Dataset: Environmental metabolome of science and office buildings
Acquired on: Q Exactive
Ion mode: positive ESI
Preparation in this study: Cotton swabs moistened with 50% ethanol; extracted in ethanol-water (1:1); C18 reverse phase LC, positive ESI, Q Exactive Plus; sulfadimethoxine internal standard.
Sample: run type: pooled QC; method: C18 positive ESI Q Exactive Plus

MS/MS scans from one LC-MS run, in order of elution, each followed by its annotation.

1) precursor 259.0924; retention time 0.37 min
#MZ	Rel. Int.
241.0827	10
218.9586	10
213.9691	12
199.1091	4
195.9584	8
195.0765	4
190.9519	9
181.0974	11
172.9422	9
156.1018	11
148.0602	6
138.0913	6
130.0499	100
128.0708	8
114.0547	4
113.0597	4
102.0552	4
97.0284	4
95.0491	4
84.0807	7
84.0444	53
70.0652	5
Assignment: The ion is C10H15N2O6+. Class: Carboxylic acids and derivatives. (p = 1.00).
Annotated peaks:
m/z 241.0827 C10H13N2O5+ (loss of H2O)
m/z 195.0765 C9H11N2O3+ (loss of CH2O2 + H2O)
m/z 181.0974 C9H13N2O2+ (loss of CH2O4)
m/z 156.1018 C8H14NO2+ (loss of C2HNO4)
m/z 148.0602 C5H10NO4+ (loss of C5H5NO2)
m/z 138.0913 C8H12NO+ (loss of C2H3NO5)
m/z 130.0499 C5H8NO3+ (loss of C5H7NO3)
m/z 128.0708 C6H10NO2+ (loss of C4H5NO4)
m/z 114.0547 C5H8NO2+ (loss of C5H7NO4)
m/z 113.0597 C6H9O2+ (loss of C4H6N2O4)
m/z 102.0552 C4H8NO2+ (loss of C6H7NO4)
m/z 97.0284 C5H5O2+ (loss of C5H10N2O4)
m/z 95.0491 C6H7O+ (loss of C4H8N2O5)
m/z 84.0807 C5H10N+ (loss of C5H5NO6)
m/z 84.0444 C4H6NO+ (loss of C6H9NO5)
m/z 70.0652 C4H8N+ (loss of C6H7NO6)

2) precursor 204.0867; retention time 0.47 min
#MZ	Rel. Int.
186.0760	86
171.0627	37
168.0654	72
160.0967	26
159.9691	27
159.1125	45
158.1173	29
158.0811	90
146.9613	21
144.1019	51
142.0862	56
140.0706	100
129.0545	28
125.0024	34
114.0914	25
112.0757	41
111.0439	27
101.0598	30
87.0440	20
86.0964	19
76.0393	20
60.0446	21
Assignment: The ion is C8H14NO5+. Class: Carboxylic acids and derivatives. (p = 1.00).
Annotated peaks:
m/z 186.0760 C8H12NO4+ (loss of H2O)
m/z 168.0654 C8H10NO3+ (loss of 2 H2O)
m/z 160.0967 C7H14NO3+ (loss of CO2)
m/z 158.0811 C7H12NO3+ (loss of CH2O2)
m/z 142.0862 C7H12NO2+ (loss of CH2O3)
m/z 140.0706 C7H10NO2+ (loss of CH2O2 + H2O)
m/z 129.0545 C6H9O3+ (loss of C2H5NO2)
m/z 114.0914 C6H12NO+ (loss of C2H2O4)
m/z 112.0757 C6H10NO+ (loss of C2H4O4)
m/z 111.0439 C6H7O2+ (loss of C2H7NO3)
m/z 101.0598 C5H9O2+ (loss of C3H5NO3)
m/z 87.0440 C4H7O2+ (loss of C4H7NO3)
m/z 86.0964 C5H12N+ (loss of C3H2O5)
m/z 76.0393 C2H6NO2+ (loss of C6H8O3)
m/z 60.0446 C2H6NO+ (loss of C6H8O4)

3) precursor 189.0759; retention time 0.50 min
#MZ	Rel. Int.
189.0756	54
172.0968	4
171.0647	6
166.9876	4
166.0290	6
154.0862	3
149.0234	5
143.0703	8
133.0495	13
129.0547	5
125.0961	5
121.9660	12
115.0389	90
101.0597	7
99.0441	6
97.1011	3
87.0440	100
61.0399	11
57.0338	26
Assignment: The ion is C8H13O5+. (p = 0.97).
Annotated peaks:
m/z 189.0756 precursor
m/z 171.0647 C8H11O4+ (loss of H2O)
m/z 143.0703 C7H11O3+ (loss of CH2O2)
m/z 133.0495 C5H9O4+ (loss of C3H4O)
m/z 129.0547 C6H9O3+ (loss of C2H4O2)
m/z 115.0389 C5H7O3+ (loss of C3H6O2)
m/z 101.0597 C5H9O2+ (loss of C3H4O3)
m/z 99.0441 C5H7O2+ (loss of C3H6O3)
m/z 87.0440 C4H7O2+ (loss of C4H6O3)
m/z 57.0338 C3H5O+ (loss of C5H8O4)

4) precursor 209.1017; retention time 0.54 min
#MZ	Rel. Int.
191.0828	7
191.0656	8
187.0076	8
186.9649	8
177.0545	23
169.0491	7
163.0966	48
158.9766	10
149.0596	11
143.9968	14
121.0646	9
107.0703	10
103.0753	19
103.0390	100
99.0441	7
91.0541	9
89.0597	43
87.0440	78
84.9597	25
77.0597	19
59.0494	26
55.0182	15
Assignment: The ion is C8H17O6+. (p = 0.99).
Annotated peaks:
m/z 163.0966 C7H15O4+ (loss of CH2O2)
m/z 107.0703 C4H11O3+ (loss of C4H6O3)
m/z 103.0753 C5H11O2+ (loss of C3H6O4)
m/z 103.0390 C4H7O3+ (loss of C4H10O3)
m/z 99.0441 C5H7O2+ (loss of C3H10O4)
m/z 91.0541 C7H7+ (loss of CH10O6)
m/z 89.0597 C4H9O2+ (loss of C4H8O4)
m/z 87.0440 C4H7O2+ (loss of C4H10O4)
m/z 77.0597 C3H9O2+ (loss of C5H8O4)
m/z 59.0494 C3H7O+ (loss of C5H10O5)
m/z 55.0182 C3H3O+ (loss of C5H14O5)

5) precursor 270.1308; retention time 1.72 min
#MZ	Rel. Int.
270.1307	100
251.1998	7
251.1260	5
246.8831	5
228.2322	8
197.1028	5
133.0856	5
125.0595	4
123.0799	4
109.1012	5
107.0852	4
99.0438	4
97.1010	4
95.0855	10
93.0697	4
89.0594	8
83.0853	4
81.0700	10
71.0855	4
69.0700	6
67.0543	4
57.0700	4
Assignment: The ion is C11H21NNaO5+. Another ion of the same compound would help confirm this. (p = 0.94).
Annotated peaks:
m/z 270.1307 precursor
m/z 133.0856 C6H13O3+ (loss of C5H8NNaO2)
m/z 125.0595 C7H9O2+ (loss of C4H12NNaO3)
m/z 123.0799 C8H11O+ (loss of C3H10NNaO4)
m/z 109.1012 C8H13+ (loss of C3H8NNaO5)
m/z 107.0852 C8H11+ (loss of C3H10NNaO5)
m/z 99.0438 C5H7O2+ (loss of C6H14NNaO3)
m/z 97.1010 C7H13+ (loss of C4H8NNaO5)
m/z 95.0855 C7H11+ (loss of C4H10NNaO5)
m/z 93.0697 C7H9+ (loss of C4H12NNaO5)
m/z 89.0594 C4H9O2+ (loss of C7H12NNaO3)
m/z 83.0853 C6H11+ (loss of C5H10NNaO5)
m/z 81.0700 C6H9+ (loss of C5H12NNaO5)
m/z 71.0855 C5H11+ (loss of C6H10NNaO5)
m/z 69.0700 C5H9+
m/z 67.0543 C5H7+
m/z 57.0700 C4H9+

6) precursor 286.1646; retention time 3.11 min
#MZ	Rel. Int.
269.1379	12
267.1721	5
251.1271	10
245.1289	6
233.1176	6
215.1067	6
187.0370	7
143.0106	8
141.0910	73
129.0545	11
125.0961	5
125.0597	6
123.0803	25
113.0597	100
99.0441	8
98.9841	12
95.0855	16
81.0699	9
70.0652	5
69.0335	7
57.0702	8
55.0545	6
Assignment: The ion is C14H24NO5+. (p = 1.00).
Annotated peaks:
m/z 269.1379 C14H21O5+ (loss of NH3)
m/z 251.1271 C14H19O4+ (loss of H2O + NH3)
m/z 233.1176 C14H17O3+ (loss of 2 H2O + NH3)
m/z 215.1067 C14H15O2+ (loss of H9NO3)
m/z 141.0910 C8H13O2+ (loss of C6H11NO3)
m/z 129.0545 C6H9O3+ (loss of C8H15NO2)
m/z 125.0961 C8H13O+ (loss of C6H11NO4)
m/z 125.0597 C7H9O2+ (loss of C7H15NO3)
m/z 123.0803 C8H11O+ (loss of C6H13NO4)
m/z 113.0597 C6H9O2+ (loss of C8H15NO3)
m/z 99.0441 C5H7O2+ (loss of C9H17NO3)
m/z 95.0855 C7H11+ (loss of C7H13NO5)
m/z 81.0699 C6H9+
m/z 69.0335 C4H5O+
m/z 57.0702 C4H9+
m/z 55.0545 C4H7+

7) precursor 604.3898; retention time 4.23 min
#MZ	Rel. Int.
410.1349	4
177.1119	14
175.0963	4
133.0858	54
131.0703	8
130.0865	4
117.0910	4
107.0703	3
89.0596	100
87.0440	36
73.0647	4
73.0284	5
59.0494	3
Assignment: C27H58NO13+; most likely C27H54O13 as [M+NH4]+. No structure assigned. (p = 0.96).
Annotated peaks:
m/z 177.1119 C8H17O4+
m/z 175.0963 C8H15O4+
m/z 133.0858 C6H13O3+
m/z 131.0703 C6H11O3+
m/z 117.0910 C6H13O2+
m/z 89.0596 C4H9O2+
m/z 87.0440 C4H7O2+
m/z 73.0284 C3H5O2+
Candidates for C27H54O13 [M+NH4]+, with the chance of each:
0.29 CC(C)(C)OC(=O)CCOCCOCCOCCOCCOCCOCCOCCOCCOCCOCCO
0.14 C=CCOCCOCCOCCOCCOCCOCCOCCOCCOCCOCCOCCOCCO
0.08 COC(=O)CCOCCOCCOCCOCCOCCOCCOCCOCCOCCOCCOC(C)C
0.49 none of these

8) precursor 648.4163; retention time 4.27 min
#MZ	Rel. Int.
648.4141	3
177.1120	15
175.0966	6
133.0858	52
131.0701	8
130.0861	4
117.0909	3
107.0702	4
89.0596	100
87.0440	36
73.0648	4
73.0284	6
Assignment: C29H62NO14+; most likely C29H58O14 as [M+NH4]+. No structure assigned. (p = 0.94).
Annotated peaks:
m/z 648.4141 precursor
m/z 177.1120 C8H17O4+
m/z 175.0966 C8H15O4+
m/z 133.0858 C6H13O3+
m/z 131.0701 C6H11O3+
m/z 107.0702 C4H11O3+
m/z 89.0596 C4H9O2+
m/z 87.0440 C4H7O2+
m/z 73.0648 C4H9O+
m/z 73.0284 C3H5O2+
Candidates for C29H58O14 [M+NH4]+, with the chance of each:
0.24 COC(=O)CCOCCOCCOCCOCCOCCOCCOCCOCCOCCOCCOCCOC(C)C
0.20 C=CCOCCOCCOCCOCCOCCOCCOCCOCCOCCOCCOCCOCCOCCO
0.07 CC(C)(C)OC(=O)CCOCCOCCOCCOCCOCCOCCOCCOCCOCCOCCOCCO
0.49 none of these

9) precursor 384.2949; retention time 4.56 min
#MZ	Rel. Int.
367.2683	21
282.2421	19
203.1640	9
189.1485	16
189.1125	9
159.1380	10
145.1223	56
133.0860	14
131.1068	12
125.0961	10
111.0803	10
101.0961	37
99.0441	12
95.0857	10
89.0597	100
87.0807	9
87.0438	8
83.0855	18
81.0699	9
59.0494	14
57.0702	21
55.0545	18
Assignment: C18H42NO7+; most likely C18H38O7 as [M+NH4]+. No structure assigned. (p = 0.96).
Annotated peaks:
m/z 367.2683 C18H39O7+ (loss of NH3)
m/z 282.2421 C17H32NO2+ (loss of CH10O5)
m/z 203.1640 C11H23O3+ (loss of C7H19NO4)
m/z 189.1485 C10H21O3+ (loss of C8H21NO4)
m/z 189.1125 C9H17O4+ (loss of C9H25NO3)
m/z 159.1380 C9H19O2+
m/z 145.1223 C8H17O2+
m/z 133.0860 C6H13O3+
m/z 131.1068 C7H15O2+
m/z 125.0961 C8H13O+
m/z 111.0803 C7H11O+
m/z 101.0961 C6H13O+
m/z 99.0441 C5H7O2+
m/z 95.0857 C7H11+
m/z 89.0597 C4H9O2+
m/z 87.0807 C5H11O+
m/z 87.0438 C4H7O2+
m/z 83.0855 C6H11+
m/z 81.0699 C6H9+
m/z 59.0494 C3H7O+
m/z 57.0702 C4H9+
m/z 55.0545 C4H7+
Candidates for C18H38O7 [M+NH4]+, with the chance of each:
0.20 CCCCOCCOCCOCCOCCOCCOCCOCC
0.80 none of these

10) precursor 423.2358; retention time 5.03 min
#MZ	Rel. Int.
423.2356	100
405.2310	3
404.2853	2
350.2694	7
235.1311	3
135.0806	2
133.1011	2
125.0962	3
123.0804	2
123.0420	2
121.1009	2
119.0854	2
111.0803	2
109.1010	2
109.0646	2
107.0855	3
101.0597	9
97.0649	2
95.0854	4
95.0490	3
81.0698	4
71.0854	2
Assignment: C21H36NaO7+; most likely C21H36O7 as [M+Na]+. No structure assigned. (p = 0.96).
Annotated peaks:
m/z 423.2356 precursor
m/z 235.1311 C12H20NaO3+ (loss of C9H16O4)
m/z 135.0806 C9H11O+
m/z 133.1011 C10H13+
m/z 125.0962 C8H13O+
m/z 123.0804 C8H11O+
m/z 123.0420 C5H8NaO2+
m/z 121.1009 C9H13+
m/z 119.0854 C9H11+
m/z 111.0803 C7H11O+
m/z 109.1010 C8H13+
m/z 109.0646 C7H9O+
m/z 107.0855 C8H11+
m/z 101.0597 C5H9O2+
m/z 97.0649 C6H9O+
m/z 95.0854 C7H11+
m/z 95.0490 C6H7O+
m/z 81.0698 C6H9+
m/z 71.0854 C5H11+

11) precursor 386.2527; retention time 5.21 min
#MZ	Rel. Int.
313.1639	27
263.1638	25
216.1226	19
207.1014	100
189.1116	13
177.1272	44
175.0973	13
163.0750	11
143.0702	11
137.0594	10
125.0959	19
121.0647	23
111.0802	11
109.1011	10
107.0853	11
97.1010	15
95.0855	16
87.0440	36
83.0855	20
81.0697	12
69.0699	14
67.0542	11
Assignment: C20H36NO6+; most likely C20H32O6 as [M+NH4]+. No structure assigned. (p = 0.94).
Annotated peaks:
m/z 313.1639 C16H25O6+ (loss of C4H11N)
m/z 216.1226 C10H18NO4+ (loss of C10H18O2)
m/z 207.1014 C12H15O3+ (loss of C8H21NO3)
m/z 189.1116 C9H17O4+ (loss of C11H19NO2)
m/z 177.1272 C12H17O+
m/z 175.0973 C8H15O4+
m/z 163.0750 C10H11O2+
m/z 143.0702 C7H11O3+
m/z 137.0594 C8H9O2+
m/z 125.0959 C8H13O+
m/z 121.0647 C8H9O+
m/z 111.0802 C7H11O+
m/z 109.1011 C8H13+
m/z 107.0853 C8H11+
m/z 97.1010 C7H13+
m/z 95.0855 C7H11+
m/z 87.0440 C4H7O2+
m/z 83.0855 C6H11+
m/z 81.0697 C6H9+
m/z 69.0699 C5H9+
m/z 67.0542 C5H7+
Candidates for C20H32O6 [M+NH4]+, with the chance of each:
0.49 Cc1cc(CCC(=O)OCCOCCOCCO)cc(C(C)(C)C)c1O
0.51 none of these

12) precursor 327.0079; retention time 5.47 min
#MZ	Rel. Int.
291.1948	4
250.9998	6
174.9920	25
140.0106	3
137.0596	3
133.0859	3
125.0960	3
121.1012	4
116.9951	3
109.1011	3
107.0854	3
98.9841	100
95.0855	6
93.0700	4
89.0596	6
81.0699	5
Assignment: The ion is C9H19Cl3O4P+. Class: Organic phosphoric acids and derivatives. (p = 0.98).
Annotated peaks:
m/z 121.1012 C9H13+
m/z 95.0855 C7H11+
m/z 93.0700 C7H9+
m/z 81.0699 C6H9+
Candidates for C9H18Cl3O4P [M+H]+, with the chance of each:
0.28 Tris(1-chloro-2-propyl)phosphate, CC(CCl)OP(=O)(OC(C)CCl)OC(C)CCl
0.05 bis(1-chloropropan-2-yl) 2-chloropropyl phosphate, CC(Cl)COP(=O)(OC(C)CCl)OC(C)CCl
0.04 Tris(2-chloropropyl) phosphate, CC(Cl)COP(=O)(OCC(C)Cl)OCC(C)Cl
0.63 none of these

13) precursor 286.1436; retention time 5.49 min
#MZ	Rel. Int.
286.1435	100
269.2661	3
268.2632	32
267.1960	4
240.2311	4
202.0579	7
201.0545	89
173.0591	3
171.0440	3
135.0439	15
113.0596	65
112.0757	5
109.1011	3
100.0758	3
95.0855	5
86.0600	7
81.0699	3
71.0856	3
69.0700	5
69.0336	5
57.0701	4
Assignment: The ion is C17H20NO3+. Class: Benzodioxoles. (p = 1.00).
Annotated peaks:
m/z 286.1435 precursor
m/z 201.0545 C12H9O3+ (loss of C5H11N)
m/z 135.0439 C8H7O2+ (loss of C9H13NO)
m/z 113.0596 C6H9O2+ (loss of C11H11NO)
m/z 112.0757 C6H10NO+ (loss of C11H10O2)
m/z 95.0855 C7H11+ (loss of C10H9NO3)
m/z 86.0600 C4H8NO+
m/z 69.0700 C5H9+
m/z 69.0336 C4H5O+
m/z 57.0701 C4H9+

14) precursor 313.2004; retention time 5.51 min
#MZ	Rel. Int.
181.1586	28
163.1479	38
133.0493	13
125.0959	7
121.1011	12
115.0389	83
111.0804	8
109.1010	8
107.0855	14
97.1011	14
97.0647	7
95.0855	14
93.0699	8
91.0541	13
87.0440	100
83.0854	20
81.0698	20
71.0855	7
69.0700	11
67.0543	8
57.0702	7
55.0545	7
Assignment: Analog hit: 3-hydroxylauroyl aspartic acid | CCCCCCCCCC(O)CC(=O)NC(CC(=O)O)C(=O)O | [M+H-H2O]+ | delta -0.9952 | +CH -N. 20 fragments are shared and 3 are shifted. Ion formula C17H29O5+. The formula is firmer than the structure.
Annotated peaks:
m/z 181.1586 C12H21O+ (loss of C5H8O4)
m/z 163.1479 C12H19+ (loss of C5H10O5)
m/z 133.0493 C5H9O4+ (loss of C12H20O)
m/z 125.0959 C8H13O+ (loss of C9H16O4)
m/z 121.1011 C9H13+ (loss of C8H16O5)
m/z 115.0389 C5H7O3+ (loss of C12H22O2)
m/z 111.0804 C7H11O+
m/z 109.1010 C8H13+
m/z 107.0855 C8H11+
m/z 97.1011 C7H13+
m/z 97.0647 C6H9O+
m/z 95.0855 C7H11+
m/z 93.0699 C7H9+
m/z 87.0440 C4H7O2+
m/z 83.0854 C6H11+
m/z 81.0698 C6H9+
m/z 71.0855 C5H11+
m/z 69.0700 C5H9+
m/z 67.0543 C5H7+
m/z 57.0702 C4H9+
m/z 55.0545 C4H7+

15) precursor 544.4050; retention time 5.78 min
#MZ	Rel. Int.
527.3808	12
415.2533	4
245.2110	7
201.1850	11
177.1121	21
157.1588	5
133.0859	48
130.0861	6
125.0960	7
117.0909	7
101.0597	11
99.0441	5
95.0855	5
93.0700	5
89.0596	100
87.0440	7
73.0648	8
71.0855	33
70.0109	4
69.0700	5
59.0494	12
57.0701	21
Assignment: The ion is C26H58NO10+. (p = 1.00).
Annotated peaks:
m/z 415.2533 C18H39O10+ (loss of C8H19N)
m/z 245.2110 C14H29O3+
m/z 201.1850 C12H25O2+
m/z 177.1121 C8H17O4+
m/z 157.1588 C10H21O+
m/z 133.0859 C6H13O3+
m/z 125.0960 C8H13O+
m/z 117.0909 C6H13O2+
m/z 101.0597 C5H9O2+
m/z 99.0441 C5H7O2+
m/z 95.0855 C7H11+
m/z 93.0700 C7H9+
m/z 89.0596 C4H9O2+
m/z 87.0440 C4H7O2+
m/z 73.0648 C4H9O+
m/z 71.0855 C5H11+
m/z 69.0700 C5H9+
m/z 59.0494 C3H7O+
m/z 57.0701 C4H9+

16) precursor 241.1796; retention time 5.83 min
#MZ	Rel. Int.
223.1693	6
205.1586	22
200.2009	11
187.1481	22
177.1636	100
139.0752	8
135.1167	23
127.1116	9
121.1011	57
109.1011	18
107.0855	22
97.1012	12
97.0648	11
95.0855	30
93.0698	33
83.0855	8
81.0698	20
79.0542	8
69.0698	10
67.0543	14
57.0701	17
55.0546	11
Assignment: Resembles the [M+H-H2O]+ spectrum of 8-hydroxy-8-(3-octyloxiran-2-yl)octanoic acid (CCCCCCCCC1OC1C(O)CCCCCCC(=O)O, m/z 297.2424); the precursor differs by -C4H8. (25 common, 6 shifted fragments) Ion formula C14H25O3+. Treat the relationship as a lead only.
Annotated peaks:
m/z 223.1693 C14H23O2+ (loss of H2O)
m/z 205.1586 C14H21O+ (loss of 2 H2O)
m/z 187.1481 C14H19+ (loss of 3 H2O)
m/z 177.1636 C13H21+ (loss of CH2O2 + H2O)
m/z 135.1167 C10H15+ (loss of C4H10O3)
m/z 121.1011 C9H13+ (loss of C5H12O3)
m/z 109.1011 C8H13+ (loss of C6H12O3)
m/z 107.0855 C8H11+ (loss of C6H14O3)
m/z 97.1012 C7H13+ (loss of C7H12O3)
m/z 97.0648 C6H9O+ (loss of C8H16O2)
m/z 95.0855 C7H11+ (loss of C7H14O3)
m/z 93.0698 C7H9+ (loss of C7H16O3)
m/z 83.0855 C6H11+ (loss of C8H14O3)
m/z 81.0698 C6H9+ (loss of C8H16O3)
m/z 79.0542 C6H7+ (loss of C8H18O3)
m/z 69.0698 C5H9+ (loss of C9H16O3)
m/z 67.0543 C5H7+ (loss of C9H18O3)
m/z 57.0701 C4H9+ (loss of C10H16O3)
m/z 55.0546 C4H7+ (loss of C10H18O3)

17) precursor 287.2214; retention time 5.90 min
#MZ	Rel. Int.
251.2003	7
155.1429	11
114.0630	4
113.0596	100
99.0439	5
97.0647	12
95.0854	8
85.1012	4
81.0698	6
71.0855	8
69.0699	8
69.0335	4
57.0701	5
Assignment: C16H31O4+; most likely C16H30O4 as [M+H]+. No structure assigned. (p = 0.90).
Annotated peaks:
m/z 251.2003 C16H27O2+ (loss of 2 H2O)
m/z 155.1429 C10H19O+ (loss of C6H12O3)
m/z 113.0596 C6H9O2+ (loss of C10H22O2)
m/z 99.0439 C5H7O2+ (loss of C11H24O2)
m/z 97.0647 C6H9O+ (loss of C10H22O3)
m/z 95.0854 C7H11+ (loss of C9H20O4)
m/z 85.1012 C6H13+
m/z 81.0698 C6H9+
m/z 71.0855 C5H11+
m/z 69.0699 C5H9+
m/z 69.0335 C4H5O+
m/z 57.0701 C4H9+

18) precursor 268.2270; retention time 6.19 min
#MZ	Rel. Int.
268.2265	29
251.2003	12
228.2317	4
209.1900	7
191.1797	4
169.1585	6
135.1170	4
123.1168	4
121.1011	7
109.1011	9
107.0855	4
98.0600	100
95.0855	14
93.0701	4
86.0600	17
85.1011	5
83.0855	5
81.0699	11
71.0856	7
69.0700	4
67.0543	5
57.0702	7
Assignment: The ion is C16H30NO2+. (p = 0.95).
Annotated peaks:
m/z 268.2265 precursor
m/z 251.2003 C16H27O2+ (loss of NH3)
m/z 209.1900 C14H25O+ (loss of C2H5NO)
m/z 191.1797 C14H23+ (loss of C2H7NO2)
m/z 169.1585 C11H21O+ (loss of C5H9NO)
m/z 121.1011 C9H13+ (loss of C7H17NO2)
m/z 109.1011 C8H13+ (loss of C8H17NO2)
m/z 107.0855 C8H11+ (loss of C8H19NO2)
m/z 98.0600 C5H8NO+ (loss of C11H22O)
m/z 95.0855 C7H11+ (loss of C9H19NO2)
m/z 93.0701 C7H9+ (loss of C9H21NO2)
m/z 86.0600 C4H8NO+ (loss of C12H22O)
m/z 85.1011 C6H13+ (loss of C10H17NO2)
m/z 83.0855 C6H11+ (loss of C10H19NO2)
m/z 81.0699 C6H9+ (loss of C10H21NO2)
m/z 71.0856 C5H11+ (loss of C11H19NO2)
m/z 69.0700 C5H9+ (loss of C11H21NO2)
m/z 67.0543 C5H7+
m/z 57.0702 C4H9+

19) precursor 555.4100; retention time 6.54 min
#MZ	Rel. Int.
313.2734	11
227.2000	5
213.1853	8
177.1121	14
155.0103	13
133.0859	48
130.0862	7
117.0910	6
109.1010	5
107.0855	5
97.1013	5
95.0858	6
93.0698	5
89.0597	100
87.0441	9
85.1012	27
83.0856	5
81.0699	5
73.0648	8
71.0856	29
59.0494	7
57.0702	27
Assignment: C28H59O10+; most likely C28H58O10 as [M+H]+. No structure assigned. Class: Organooxygen compounds. (p = 0.95).
Annotated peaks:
m/z 227.2000 C14H27O2+
m/z 213.1853 C13H25O2+
m/z 177.1121 C8H17O4+
m/z 133.0859 C6H13O3+
m/z 117.0910 C6H13O2+
m/z 109.1010 C8H13+
m/z 107.0855 C8H11+
m/z 97.1013 C7H13+
m/z 95.0858 C7H11+
m/z 93.0698 C7H9+
m/z 89.0597 C4H9O2+
m/z 87.0441 C4H7O2+
m/z 85.1012 C6H13+
m/z 83.0856 C6H11+
m/z 81.0699 C6H9+
m/z 73.0648 C4H9O+
m/z 71.0856 C5H11+
m/z 59.0494 C3H7O+
m/z 57.0702 C4H9+
Candidates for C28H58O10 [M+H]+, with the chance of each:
0.52 CCCCCCCCCCOCCOCCOCCOCCOCCOCCOCCOCCOCCO
0.06 CC(C)CCCCCCCOCCOCCOCCOCCOCCOCCOCCOCCOCCO
0.42 none of these

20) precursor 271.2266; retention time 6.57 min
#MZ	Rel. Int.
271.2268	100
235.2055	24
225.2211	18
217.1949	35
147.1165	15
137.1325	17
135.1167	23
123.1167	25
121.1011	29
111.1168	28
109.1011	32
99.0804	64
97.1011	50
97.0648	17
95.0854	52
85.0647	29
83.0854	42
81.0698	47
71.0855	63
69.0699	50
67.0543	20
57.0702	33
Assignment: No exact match. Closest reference: FA 14:1 ([M+H]+ 227.2006), shifted by +44.0262 (+C2H4O). 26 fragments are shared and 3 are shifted. Likely C16H30O3, observed as [M+H]+. Treat the relationship as a lead only.
Annotated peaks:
m/z 271.2268 precursor
m/z 235.2055 C16H27O+ (loss of 2 H2O)
m/z 137.1325 C10H17+ (loss of C6H14O3)
m/z 135.1167 C10H15+ (loss of C6H16O3)
m/z 123.1167 C9H15+ (loss of C7H16O3)
m/z 121.1011 C9H13+ (loss of C7H18O3)
m/z 111.1168 C8H15+ (loss of C8H16O3)
m/z 109.1011 C8H13+ (loss of C8H18O3)
m/z 99.0804 C6H11O+ (loss of C10H20O2)
m/z 97.1011 C7H13+ (loss of C9H18O3)
m/z 97.0648 C6H9O+ (loss of C10H22O2)
m/z 95.0854 C7H11+ (loss of C9H20O3)
m/z 85.0647 C5H9O+ (loss of C11H22O2)
m/z 83.0854 C6H11+ (loss of C10H20O3)
m/z 81.0698 C6H9+ (loss of C10H22O3)
m/z 71.0855 C5H11+
m/z 69.0699 C5H9+
m/z 67.0543 C5H7+
m/z 57.0702 C4H9+

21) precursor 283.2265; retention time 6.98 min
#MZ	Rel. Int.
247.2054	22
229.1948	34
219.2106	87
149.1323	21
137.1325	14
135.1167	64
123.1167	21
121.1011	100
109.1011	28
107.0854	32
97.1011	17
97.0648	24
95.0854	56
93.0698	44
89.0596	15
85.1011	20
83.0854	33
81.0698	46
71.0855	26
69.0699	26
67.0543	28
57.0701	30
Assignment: The ion is C17H31O3+. (p = 0.99).
Annotated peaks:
m/z 247.2054 C17H27O+ (loss of 2 H2O)
m/z 229.1948 C17H25+ (loss of 3 H2O)
m/z 219.2106 C16H27+ (loss of CH2O2 + H2O)
m/z 149.1323 C11H17+ (loss of C6H14O3)
m/z 137.1325 C10H17+ (loss of C7H14O3)
m/z 135.1167 C10H15+ (loss of C7H16O3)
m/z 123.1167 C9H15+ (loss of C8H16O3)
m/z 121.1011 C9H13+ (loss of C8H18O3)
m/z 109.1011 C8H13+ (loss of C9H18O3)
m/z 107.0854 C8H11+ (loss of C9H20O3)
m/z 97.1011 C7H13+ (loss of C10H18O3)
m/z 97.0648 C6H9O+ (loss of C11H22O2)
m/z 95.0854 C7H11+ (loss of C10H20O3)
m/z 93.0698 C7H9+ (loss of C10H22O3)
m/z 85.1011 C6H13+ (loss of C11H18O3)
m/z 83.0854 C6H11+
m/z 81.0698 C6H9+
m/z 71.0855 C5H11+
m/z 69.0699 C5H9+
m/z 67.0543 C5H7+
m/z 57.0701 C4H9+

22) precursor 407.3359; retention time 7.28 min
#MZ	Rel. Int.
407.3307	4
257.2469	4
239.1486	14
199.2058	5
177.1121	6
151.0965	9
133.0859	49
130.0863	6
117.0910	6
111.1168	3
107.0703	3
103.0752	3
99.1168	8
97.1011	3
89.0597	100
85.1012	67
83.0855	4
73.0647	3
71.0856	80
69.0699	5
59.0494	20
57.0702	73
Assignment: C22H47O6+; most likely C22H46O6 as [M+H]+. No structure assigned. Class: Organooxygen compounds. (p = 0.99).
Annotated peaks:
m/z 239.1486 C10H23O6+ (loss of C12H24)
m/z 199.2058 C13H27O+
m/z 151.0965 C6H15O4+
m/z 117.0910 C6H13O2+
m/z 99.1168 C7H15+
m/z 85.1012 C6H13+
m/z 83.0855 C6H11+
m/z 71.0856 C5H11+
m/z 69.0699 C5H9+
m/z 59.0494 C3H7O+
m/z 57.0702 C4H9+
Candidates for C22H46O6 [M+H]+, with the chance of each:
0.15 CCCCCCCCCCOCC(C)OCC(C)OCCOCCOCCO (in silico)
0.85 none of these

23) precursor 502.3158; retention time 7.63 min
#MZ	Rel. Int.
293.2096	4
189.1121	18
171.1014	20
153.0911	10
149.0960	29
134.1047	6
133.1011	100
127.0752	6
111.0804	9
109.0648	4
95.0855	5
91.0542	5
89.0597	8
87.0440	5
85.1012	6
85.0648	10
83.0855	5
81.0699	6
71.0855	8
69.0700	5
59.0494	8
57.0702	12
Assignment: The ion is C29H44NO6+. Class: Benzene and substituted derivatives. (p = 1.00).
Annotated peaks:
m/z 189.1121 C9H17O4+
m/z 171.1014 C9H15O3+
m/z 153.0911 C9H13O2+
m/z 149.0960 C10H13O+
m/z 133.1011 C10H13+
m/z 127.0752 C7H11O2+
m/z 111.0804 C7H11O+
m/z 109.0648 C7H9O+
m/z 95.0855 C7H11+
m/z 91.0542 C7H7+
m/z 87.0440 C4H7O2+
m/z 85.1012 C6H13+
m/z 85.0648 C5H9O+
m/z 83.0855 C6H11+
m/z 81.0699 C6H9+
m/z 71.0855 C5H11+
m/z 69.0700 C5H9+
m/z 59.0494 C3H7O+
m/z 57.0702 C4H9+

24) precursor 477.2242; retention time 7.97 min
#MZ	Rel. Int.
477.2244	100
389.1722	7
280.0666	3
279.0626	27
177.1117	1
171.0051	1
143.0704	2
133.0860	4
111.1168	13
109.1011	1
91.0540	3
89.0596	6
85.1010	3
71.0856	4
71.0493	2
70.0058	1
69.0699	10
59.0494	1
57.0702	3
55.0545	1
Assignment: C27H34NaO6+; most likely C27H34O6 as [M+Na]+. No structure assigned. Class: Benzene and substituted derivatives. (p = 0.93).
Annotated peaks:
m/z 477.2244 precursor
m/z 389.1722 C23H26NaO4+ (loss of C4H8O2)
m/z 279.0626 C15H12NaO4+ (loss of C12H22O2)
m/z 143.0704 C7H11O3+
m/z 111.1168 C8H15+
m/z 109.1011 C8H13+
m/z 91.0540 C7H7+
m/z 85.1010 C6H13+
m/z 71.0856 C5H11+
m/z 71.0493 C4H7O+
m/z 69.0699 C5H9+
m/z 59.0494 C3H7O+
m/z 57.0702 C4H9+
Candidates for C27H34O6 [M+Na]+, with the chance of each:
0.52 CC(C)C(=O)OCC(C)(C)C(OC(=O)c1ccccc1C(=O)OCc1ccccc1)C(C)C
0.06 CCCC(=O)OCC(C)(C)C(OC(=O)c1ccccc1C(=O)OCc1ccccc1)C(C)C
0.42 none of these

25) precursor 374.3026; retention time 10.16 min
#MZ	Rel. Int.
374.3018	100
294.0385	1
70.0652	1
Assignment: The ion is C22H41NNaO2+. Another ion of the same compound would help confirm this. (p = 0.98).
Annotated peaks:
m/z 374.3018 precursor
m/z 70.0652 C4H8N+
